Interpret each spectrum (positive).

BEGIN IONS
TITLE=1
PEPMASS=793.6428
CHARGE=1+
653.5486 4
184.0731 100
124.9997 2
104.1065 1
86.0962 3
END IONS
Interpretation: Likely formula C43H86NO8P ([M+NH4]+, ion C43H90N2O8P+). Likely class: Glycerophospholipids. Estimated probability 0.92. Observed at 814 s. Collision energy 30.
Peaks:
  184.0731: C5H15NO4P+

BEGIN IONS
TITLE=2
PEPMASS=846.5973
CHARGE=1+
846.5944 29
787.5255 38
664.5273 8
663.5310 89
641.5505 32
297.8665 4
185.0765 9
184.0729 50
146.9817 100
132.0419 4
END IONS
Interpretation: Tentative composition C47H86NNaO8P+. Observed at 814 s. Collision energy 30.
Peaks:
  846.5944: C47H86NNaO8P+ precursor
  641.5505: C42H73O4+
  146.9817: C2H5NaO4P+
  132.0419: C6H7NNaO+

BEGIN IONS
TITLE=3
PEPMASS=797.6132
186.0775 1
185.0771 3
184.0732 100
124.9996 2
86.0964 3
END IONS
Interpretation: Unknown. Observed at 814 s. Collision energy 30.

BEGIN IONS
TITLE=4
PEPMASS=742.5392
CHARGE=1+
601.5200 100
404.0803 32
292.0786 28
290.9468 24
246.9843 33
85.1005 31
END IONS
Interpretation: PE 36:3, C41H76NO8P, [M+H]+; phosphatidylethanolamine by its class-specific fragments. Observed at 814 s. Collision energy 30.
Peaks:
  85.1005: C6H13+

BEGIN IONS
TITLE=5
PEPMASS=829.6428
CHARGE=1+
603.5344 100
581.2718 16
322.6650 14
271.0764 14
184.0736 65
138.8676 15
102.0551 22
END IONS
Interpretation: Unknown. Observed at 814 s. Collision energy 30.

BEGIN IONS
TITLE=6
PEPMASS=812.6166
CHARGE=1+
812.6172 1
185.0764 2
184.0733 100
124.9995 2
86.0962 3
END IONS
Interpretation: Lipid PC 38:3 (C46H86NO8P, [M+H]+); chains and positions are not fixed. Estimated probability 0.96. Observed at 815 s. Collision energy 30.
Peaks:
  812.6172: C46H87NO8P+ precursor
  184.0733: C5H15NO4P+

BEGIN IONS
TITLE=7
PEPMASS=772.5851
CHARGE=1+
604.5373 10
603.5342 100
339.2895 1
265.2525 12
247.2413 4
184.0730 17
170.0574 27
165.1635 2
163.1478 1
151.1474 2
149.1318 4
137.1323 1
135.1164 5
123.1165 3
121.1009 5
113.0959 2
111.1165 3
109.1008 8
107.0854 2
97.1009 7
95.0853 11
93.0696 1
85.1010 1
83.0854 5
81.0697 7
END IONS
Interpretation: Likely formula C43H82NO8P ([M+H]+, ion C43H83NO8P+). Likely class: Glycerophospholipids. Estimated probability 0.99. Observed at 815 s. Collision energy 30.
Peaks:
  603.5342: C39H71O4+
  265.2525: C18H33O+
  184.0730: C5H15NO4P+
  170.0574: C4H13NO4P+
  135.1164: C10H15+
  121.1009: C9H13+
  109.1008: C8H13+
  97.1009: C7H13+
  95.0853: C7H11+
  83.0854: C6H11+
  81.0697: C6H9+
Ranked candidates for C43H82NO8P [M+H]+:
  CCCCCCCCC=CCCCCCCCC(=O)OCC(COP(=O)(O)OCCN(C)C)OC(=O)CCCCCCCC=CCCCCCCCC: 0.12
  none of these: 0.88

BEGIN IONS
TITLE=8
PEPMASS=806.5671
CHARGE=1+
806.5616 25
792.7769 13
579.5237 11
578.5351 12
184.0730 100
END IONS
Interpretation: Ion formula C44H82NNaO8P+; adduct and structure open. This ion alone may not settle the call. Estimated probability 0.97. Observed at 815 s. Collision energy 30.

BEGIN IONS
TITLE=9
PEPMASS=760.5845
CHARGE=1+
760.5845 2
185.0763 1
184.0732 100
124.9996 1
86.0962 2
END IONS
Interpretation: Likely formula C42H82NO8P ([M+H]+, ion C42H83NO8P+). Likely class: Glycerophospholipids. Estimated probability 0.94. Observed at 816 s. Collision energy 30.
Peaks:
  760.5845: C42H83NO8P+ precursor
  184.0732: C5H15NO4P+

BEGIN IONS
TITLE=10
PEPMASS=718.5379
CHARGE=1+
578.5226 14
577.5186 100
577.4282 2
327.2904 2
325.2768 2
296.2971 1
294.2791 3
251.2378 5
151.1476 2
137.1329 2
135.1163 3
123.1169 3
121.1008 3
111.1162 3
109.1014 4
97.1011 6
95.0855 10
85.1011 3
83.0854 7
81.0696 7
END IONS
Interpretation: Level 3: PE 34:1 | C39H76NO8P | [M+H]+. Observed at 816 s. Collision energy 30.
Peaks:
  577.5186: C37H69O4+
  109.1014: C8H13+
  97.1011: C7H13+
  95.0855: C7H11+
  83.0854: C6H11+
  81.0696: C6H9+

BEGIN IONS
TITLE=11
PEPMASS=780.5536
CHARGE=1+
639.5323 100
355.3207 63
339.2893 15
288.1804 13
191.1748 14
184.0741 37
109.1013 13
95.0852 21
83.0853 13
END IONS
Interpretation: Ion formula C44H79NO8P+; adduct and structure open. Likely class: Glycerophospholipids. Estimated probability 1.00. Observed at 816 s. Collision energy 30.
Peaks:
  639.5323: C42H71O4+
  355.3207: C22H43O3+
  339.2893: C21H39O3+
  288.1804: C14H26NO5+
  109.1013: C8H13+
  95.0852: C7H11+
  83.0853: C6H11+

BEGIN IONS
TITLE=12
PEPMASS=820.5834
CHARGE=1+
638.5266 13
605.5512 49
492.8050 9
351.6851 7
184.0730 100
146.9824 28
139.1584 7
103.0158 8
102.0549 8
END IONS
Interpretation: Ion formula C45H84NNaO8P+; adduct and structure open. Likely class: Glycerophospholipids. This ion alone may not settle the call. Estimated probability 0.98. Observed at 817 s. Collision energy 30.
Peaks:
  605.5512: C42H71NO+•
  146.9824: C2H5NaO4P+
  103.0158: C5H4NaO+
  102.0549: C4H8NO2+

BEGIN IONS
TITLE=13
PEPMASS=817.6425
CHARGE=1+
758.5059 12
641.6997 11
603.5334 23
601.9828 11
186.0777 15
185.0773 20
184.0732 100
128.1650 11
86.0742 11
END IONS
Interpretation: No confident match or formula. Observed at 817 s. Collision energy 30.

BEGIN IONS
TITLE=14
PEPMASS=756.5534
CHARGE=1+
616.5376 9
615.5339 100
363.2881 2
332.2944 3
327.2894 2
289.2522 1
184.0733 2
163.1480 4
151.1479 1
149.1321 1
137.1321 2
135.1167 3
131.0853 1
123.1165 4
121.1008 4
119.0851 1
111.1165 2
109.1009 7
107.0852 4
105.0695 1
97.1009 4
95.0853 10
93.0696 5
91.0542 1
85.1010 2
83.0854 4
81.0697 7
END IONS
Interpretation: Fragments are those of a phosphatidylethanolamine. Mass fits PE 37:3, C42H78NO8P, as [M+H]+. Observed at 818 s. Collision energy 30.
Peaks:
  615.5339: C40H71O4+
  123.1165: C9H15+
  121.1008: C9H13+
  109.1009: C8H13+
  97.1009: C7H13+
  95.0853: C7H11+
  93.0696: C7H9+
  81.0697: C6H9+

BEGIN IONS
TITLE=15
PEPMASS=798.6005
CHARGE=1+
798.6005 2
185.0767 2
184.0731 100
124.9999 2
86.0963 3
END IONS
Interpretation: Tentative composition C45H85NO8P+. Observed at 818 s. Collision energy 30.
Peaks:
  798.6005: C45H85NO8P+ precursor
  184.0731: C5H15NO4P+

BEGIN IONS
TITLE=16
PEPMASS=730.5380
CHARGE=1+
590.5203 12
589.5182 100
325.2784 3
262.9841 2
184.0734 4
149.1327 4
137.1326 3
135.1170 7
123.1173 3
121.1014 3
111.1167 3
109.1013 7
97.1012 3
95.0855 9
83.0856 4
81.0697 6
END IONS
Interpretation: Fragments are those of a phosphatidylethanolamine. Mass fits PE 35:2, C40H76NO8P, as [M+H]+. Observed at 818 s. Collision energy 30.
Peaks:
  589.5182: C38H69O4+
  149.1327: C11H17+
  135.1170: C10H15+
  109.1013: C8H13+
  95.0855: C7H11+
  83.0856: C6H11+
  81.0697: C6H9+

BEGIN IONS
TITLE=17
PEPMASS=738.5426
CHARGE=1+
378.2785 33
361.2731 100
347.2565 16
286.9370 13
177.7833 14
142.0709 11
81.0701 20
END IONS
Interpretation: Ion formula C42H77NO7P+; adduct and structure open. Likely class: Glycerophospholipids. Estimated probability 0.99. Observed at 818 s. Collision energy 30.
Peaks:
  378.2785: C26H36NO+
  361.2731: C23H37O3+
  347.2565: C22H35O3+
  81.0701: C6H9+

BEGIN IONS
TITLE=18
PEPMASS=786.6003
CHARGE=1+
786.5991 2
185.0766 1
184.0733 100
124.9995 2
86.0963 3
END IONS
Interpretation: Ion formula C44H85NO8P+; adduct and structure open. Likely class: Glycerophospholipids. Estimated probability 1.00. Observed at 819 s. Collision energy 30.
Peaks:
  786.5991: C44H85NO8P+ precursor
  184.0733: C5H15NO4P+

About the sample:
Organism or sample type: Caenorhabditis elegans
Mass spectrometer: Thermo Orbitrap ID-X Tribrid
Genotype: wild type
Time: day 1 adult
Method: positive mode lipidomics, C18
Medium: NGM plates with OP50, 51 mM NaCl
Material: whole worms (day 1 adults)
Run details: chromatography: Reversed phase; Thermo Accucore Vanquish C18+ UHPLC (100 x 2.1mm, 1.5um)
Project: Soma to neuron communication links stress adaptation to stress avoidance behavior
